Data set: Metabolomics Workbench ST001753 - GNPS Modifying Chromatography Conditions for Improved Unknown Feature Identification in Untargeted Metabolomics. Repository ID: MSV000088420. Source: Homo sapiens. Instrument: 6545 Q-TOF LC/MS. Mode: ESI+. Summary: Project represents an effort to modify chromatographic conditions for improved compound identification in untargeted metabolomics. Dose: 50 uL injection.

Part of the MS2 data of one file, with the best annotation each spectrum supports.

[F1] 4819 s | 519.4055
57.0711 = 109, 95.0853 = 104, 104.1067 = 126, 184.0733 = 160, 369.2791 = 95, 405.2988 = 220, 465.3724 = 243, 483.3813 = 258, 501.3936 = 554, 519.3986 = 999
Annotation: No annotation.

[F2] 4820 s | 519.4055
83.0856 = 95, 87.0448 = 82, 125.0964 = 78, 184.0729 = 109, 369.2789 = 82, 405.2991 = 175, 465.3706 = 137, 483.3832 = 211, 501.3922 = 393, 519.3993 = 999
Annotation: No confident match or formula.

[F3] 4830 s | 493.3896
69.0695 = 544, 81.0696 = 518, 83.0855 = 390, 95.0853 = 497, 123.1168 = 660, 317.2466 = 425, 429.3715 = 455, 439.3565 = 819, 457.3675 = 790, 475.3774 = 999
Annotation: Composition C30H53O5+; not identified further. Estimated probability 0.96.

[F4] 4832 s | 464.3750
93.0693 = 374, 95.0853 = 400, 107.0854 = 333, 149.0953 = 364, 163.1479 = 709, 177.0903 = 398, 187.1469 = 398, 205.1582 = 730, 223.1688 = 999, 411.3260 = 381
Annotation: Ion formula probably C28H50NO4+. Estimated probability 0.89.

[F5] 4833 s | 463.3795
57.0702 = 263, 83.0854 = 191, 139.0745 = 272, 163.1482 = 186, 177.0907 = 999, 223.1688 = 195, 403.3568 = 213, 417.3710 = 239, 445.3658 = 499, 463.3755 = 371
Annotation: Composition C29H51O4+; not identified further. Estimated probability 0.99.

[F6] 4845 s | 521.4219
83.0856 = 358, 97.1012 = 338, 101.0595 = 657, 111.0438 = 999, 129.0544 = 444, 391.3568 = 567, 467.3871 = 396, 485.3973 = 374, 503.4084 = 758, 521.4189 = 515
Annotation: The ion is best explained as C32H57O5+.

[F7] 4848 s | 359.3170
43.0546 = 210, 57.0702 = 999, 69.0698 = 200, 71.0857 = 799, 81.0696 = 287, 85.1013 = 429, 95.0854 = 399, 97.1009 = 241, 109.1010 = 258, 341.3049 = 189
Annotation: Lipid MG 18:0 (C21H42O4, [M+H]+), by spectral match. Compound class: monoacylglycerol.

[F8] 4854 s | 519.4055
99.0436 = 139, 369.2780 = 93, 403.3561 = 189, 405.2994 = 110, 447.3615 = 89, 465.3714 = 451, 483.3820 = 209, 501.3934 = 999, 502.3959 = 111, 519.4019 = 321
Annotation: Composition C32H55O5+; not identified further. Estimated probability 0.96.

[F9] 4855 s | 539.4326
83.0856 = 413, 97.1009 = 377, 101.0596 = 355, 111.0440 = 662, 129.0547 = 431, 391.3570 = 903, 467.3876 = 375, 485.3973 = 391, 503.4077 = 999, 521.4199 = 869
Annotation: Ion formula probably C32H59O6+. Estimated probability 0.89.

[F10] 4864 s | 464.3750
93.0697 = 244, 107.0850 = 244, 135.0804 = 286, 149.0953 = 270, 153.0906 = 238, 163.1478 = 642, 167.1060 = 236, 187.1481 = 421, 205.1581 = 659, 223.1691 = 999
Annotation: Ion formula probably C28H50NO4+. Estimated probability 0.89.

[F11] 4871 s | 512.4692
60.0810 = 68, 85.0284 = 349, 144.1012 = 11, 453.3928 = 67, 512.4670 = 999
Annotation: Assigned ions: 85.0284 C4H5O2+, 60.0810 C3H10N+. CAR 24:0, C31H61NO4, [M+H]+; acylcarnitine by its class-specific fragments. Branching and the place of the chain on the backbone are not determined.

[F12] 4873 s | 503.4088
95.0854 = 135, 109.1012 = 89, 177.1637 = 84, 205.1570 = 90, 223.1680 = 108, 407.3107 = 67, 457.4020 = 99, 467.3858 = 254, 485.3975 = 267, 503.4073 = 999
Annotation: Composition C32H55O4+; not identified further. Estimated probability 0.96.

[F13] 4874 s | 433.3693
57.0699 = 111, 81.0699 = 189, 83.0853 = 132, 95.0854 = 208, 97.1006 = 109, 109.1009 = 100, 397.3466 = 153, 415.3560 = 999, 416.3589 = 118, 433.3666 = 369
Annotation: Fragments: 415.3560 C28H47O2+, 95.0854 C7H11+. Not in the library, but it fragments like a known compound (C=C(C)C1CCC2(C)C(CCC3C4(C)CCC(C)(C)C(O)C4CCC32C)C1(C)CCC(=O)O) offset by -26.0157 = -C2H2. Formula C28H48O3, [M+H]+. Treat the relationship as a lead only.

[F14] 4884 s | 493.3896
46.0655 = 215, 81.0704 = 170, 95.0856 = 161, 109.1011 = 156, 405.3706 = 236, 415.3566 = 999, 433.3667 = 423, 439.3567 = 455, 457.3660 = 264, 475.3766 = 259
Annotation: Composition C30H53O5+; not identified further. Estimated probability 0.93.

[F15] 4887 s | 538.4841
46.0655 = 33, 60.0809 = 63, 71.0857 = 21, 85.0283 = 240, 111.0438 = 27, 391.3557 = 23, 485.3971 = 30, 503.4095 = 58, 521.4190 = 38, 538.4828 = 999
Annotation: Fragments are those of a acylcarnitine. Mass fits CAR 26:1, C33H63NO4, as [M+H]+.

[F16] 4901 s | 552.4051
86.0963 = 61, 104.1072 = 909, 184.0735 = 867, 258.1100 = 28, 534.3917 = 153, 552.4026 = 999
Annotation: Main product ions: 184.0735 C5H15NO4P+, 104.1072 C5H14NO+. Level 3: LPC 20:0 | C28H58NO7P | [M+H]+.

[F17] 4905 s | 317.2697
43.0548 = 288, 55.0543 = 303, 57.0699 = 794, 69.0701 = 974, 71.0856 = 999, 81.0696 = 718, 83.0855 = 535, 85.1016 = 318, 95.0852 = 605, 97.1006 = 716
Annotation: Assigned ions: 97.1006 C7H13+, 95.0852 C7H11+, 81.0696 C6H9+, 71.0856 C5H11+, 69.0701 C5H9+, 57.0699 C4H9+. Tentative: 9,10-Dihydroxystearic acid (C18H36O4, [M+H]+), CCCCCCCCC(O)C(O)CCCCCCCC(=O)O, or a close isomer. In shorthand, FA 18:0;O2. The spectrum does not place double bonds or branches.

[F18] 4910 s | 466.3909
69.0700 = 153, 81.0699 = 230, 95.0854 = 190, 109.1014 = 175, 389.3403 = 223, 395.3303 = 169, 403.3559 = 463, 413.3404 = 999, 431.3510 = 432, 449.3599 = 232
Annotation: C28H52NO4+; most likely C28H48O4 as [M+NH4]+. No structure assigned. Estimated probability 0.95.

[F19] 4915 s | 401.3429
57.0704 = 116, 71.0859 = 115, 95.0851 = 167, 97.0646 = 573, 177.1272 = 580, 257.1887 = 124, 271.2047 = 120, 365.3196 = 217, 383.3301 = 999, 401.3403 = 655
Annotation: Losses: H2O (water) to 383.3301. Level 3: C27H44O2 | [M+H]+ | 7-alpha-hydroxy-4-cholesten-3-one or isomer | CC(C)CCCC(C)C1CCC2C3C(O)CC4=CC(=O)CCC4(C)C3CCC12C The isomer 7alpha-Hydroxy-4-cholesten-3-one (CC(C)CCCC(C)C1CCC2C3C(O)C=C4CC(=O)CCC4(C)C3CCC12C) fits about as well. (Steroids and steroid derivatives)

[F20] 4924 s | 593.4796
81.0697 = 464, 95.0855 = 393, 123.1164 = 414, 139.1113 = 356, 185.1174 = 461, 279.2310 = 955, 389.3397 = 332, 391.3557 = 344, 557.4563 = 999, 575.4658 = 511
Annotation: Composition C36H65O6+; not identified further. Estimated probability 0.96.

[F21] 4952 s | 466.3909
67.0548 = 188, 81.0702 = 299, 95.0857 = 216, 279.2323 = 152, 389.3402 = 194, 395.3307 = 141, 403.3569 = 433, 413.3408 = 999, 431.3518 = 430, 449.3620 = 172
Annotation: Peaks explained: 431.3518 C28H47O3+, 413.3408 C28H45O2+, 403.3569 C27H47O2+, 81.0702 C6H9+. Composition C28H52NO4+; not identified further. Estimated probability 1.00.

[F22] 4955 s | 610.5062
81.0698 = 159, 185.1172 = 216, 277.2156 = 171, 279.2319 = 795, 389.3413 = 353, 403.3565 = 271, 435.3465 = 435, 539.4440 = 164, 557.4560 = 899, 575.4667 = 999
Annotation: Fragments: 575.4667 C36H63O5+, 557.4560 C36H61O4+, 435.3465 C27H47O4+, 403.3565 C27H47O2+, 389.3413 C26H45O2+, 279.2319 C18H31O2+. C36H68NO6+; most likely C36H64O6 as [M+NH4]+. No structure assigned. Estimated probability 0.97.

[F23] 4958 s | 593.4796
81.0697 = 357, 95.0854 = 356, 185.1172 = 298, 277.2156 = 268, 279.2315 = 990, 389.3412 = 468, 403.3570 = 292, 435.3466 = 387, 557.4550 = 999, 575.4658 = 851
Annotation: Peaks explained: 575.4658 C36H63O5+, 557.4550 C36H61O4+, 435.3466 C27H47O4+, 389.3412 C26H45O2+, 279.2315 C18H31O2+, 81.0697 C6H9+. Ion formula probably C36H65O6+. Estimated probability 0.74.

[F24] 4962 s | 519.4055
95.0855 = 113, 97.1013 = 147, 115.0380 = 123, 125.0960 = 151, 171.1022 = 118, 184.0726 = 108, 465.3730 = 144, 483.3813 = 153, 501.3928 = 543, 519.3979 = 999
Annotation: Not annotated.

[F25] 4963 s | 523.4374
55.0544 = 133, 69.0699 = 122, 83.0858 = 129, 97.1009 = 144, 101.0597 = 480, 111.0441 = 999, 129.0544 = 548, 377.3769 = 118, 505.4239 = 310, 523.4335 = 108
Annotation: Main product ions: 505.4239 C32H57O4+, 129.0544 C6H9O3+, 111.0441 C6H7O2+, 101.0597 C5H9O2+. Ion formula probably C32H59O5+. Estimated probability 0.69.

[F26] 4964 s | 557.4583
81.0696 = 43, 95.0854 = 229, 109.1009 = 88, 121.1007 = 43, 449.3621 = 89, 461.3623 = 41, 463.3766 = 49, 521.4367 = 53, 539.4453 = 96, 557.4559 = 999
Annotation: Ion formula probably C36H61O4+. Estimated probability 0.89.

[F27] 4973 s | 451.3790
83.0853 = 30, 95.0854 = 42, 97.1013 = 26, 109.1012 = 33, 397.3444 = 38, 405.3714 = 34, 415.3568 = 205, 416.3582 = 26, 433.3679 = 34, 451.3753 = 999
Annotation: Ion formula probably C28H51O4+. Estimated probability 0.69.

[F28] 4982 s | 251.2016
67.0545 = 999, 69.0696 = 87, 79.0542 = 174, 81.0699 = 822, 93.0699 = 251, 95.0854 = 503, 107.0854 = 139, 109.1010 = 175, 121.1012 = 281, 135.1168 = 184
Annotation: Composition C16H27O2+; not identified further. Likely class: Fatty Acyls. Estimated probability 1.00.

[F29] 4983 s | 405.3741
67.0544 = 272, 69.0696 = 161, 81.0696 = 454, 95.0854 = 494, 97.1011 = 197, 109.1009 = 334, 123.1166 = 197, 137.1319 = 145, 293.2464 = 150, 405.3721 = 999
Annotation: Composition C27H49O2+; not identified further. Likely class: Fatty Acyls. Estimated probability 0.92.

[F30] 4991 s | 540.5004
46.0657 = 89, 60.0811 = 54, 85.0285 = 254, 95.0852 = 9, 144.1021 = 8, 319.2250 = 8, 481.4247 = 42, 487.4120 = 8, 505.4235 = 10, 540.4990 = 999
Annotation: acylcarnitine; CAR 26:0; C33H65NO4; [M+H]+.

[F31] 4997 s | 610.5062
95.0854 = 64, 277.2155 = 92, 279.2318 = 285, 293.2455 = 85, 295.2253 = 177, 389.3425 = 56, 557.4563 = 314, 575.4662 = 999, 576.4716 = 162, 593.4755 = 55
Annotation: Fragments: 593.4755 C36H65O6+, 575.4662 C36H63O5+, 557.4563 C36H61O4+, 279.2318 C18H31O2+, 277.2155 C18H29O2+, 95.0854 C7H11+. C36H68NO6+; most likely C36H64O6 as [M+NH4]+. No structure assigned. Estimated probability 0.93.

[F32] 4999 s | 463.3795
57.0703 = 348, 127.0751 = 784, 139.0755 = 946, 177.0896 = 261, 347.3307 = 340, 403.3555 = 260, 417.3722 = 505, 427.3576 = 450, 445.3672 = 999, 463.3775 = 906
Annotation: Ion formula probably C29H51O4+. Estimated probability 0.58.

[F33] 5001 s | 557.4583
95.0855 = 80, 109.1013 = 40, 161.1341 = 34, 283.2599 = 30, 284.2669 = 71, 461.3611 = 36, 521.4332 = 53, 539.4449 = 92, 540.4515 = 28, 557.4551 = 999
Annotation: Fragment formulas: 539.4449 C36H59O3+, 521.4332 C36H57O2+, 95.0855 C7H11+. Composition C36H61O4+; not identified further. Estimated probability 0.92.

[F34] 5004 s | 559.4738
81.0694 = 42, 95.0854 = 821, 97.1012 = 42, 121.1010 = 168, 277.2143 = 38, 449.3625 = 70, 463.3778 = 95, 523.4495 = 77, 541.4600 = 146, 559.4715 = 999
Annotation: Peaks explained: 121.1010 C9H13+, 95.0854 C7H11+. Ion formula probably C36H63O4+. Estimated probability 0.89.

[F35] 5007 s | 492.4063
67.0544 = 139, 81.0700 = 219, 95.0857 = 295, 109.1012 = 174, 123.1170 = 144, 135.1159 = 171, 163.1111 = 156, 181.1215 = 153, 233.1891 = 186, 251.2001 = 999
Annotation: Composition C30H54NO4+; not identified further. Estimated probability 0.91.

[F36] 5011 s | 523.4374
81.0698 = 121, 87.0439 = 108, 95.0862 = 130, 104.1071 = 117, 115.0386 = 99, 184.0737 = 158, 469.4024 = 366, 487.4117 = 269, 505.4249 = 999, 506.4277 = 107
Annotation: Ion formula probably C32H59O5+. Estimated probability 0.82.

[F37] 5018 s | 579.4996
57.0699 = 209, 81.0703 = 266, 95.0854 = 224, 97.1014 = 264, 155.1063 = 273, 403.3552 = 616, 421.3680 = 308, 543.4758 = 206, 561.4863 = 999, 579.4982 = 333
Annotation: Ion formula probably C36H67O5+. Estimated probability 0.60.

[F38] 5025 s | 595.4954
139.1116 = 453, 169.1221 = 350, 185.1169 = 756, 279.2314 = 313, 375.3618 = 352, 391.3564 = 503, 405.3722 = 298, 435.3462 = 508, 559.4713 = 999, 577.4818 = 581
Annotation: Fragment formulas: 559.4713 C36H63O4+, 185.1169 C10H17O3+. Ion formula probably C36H67O6+. Estimated probability 0.73.
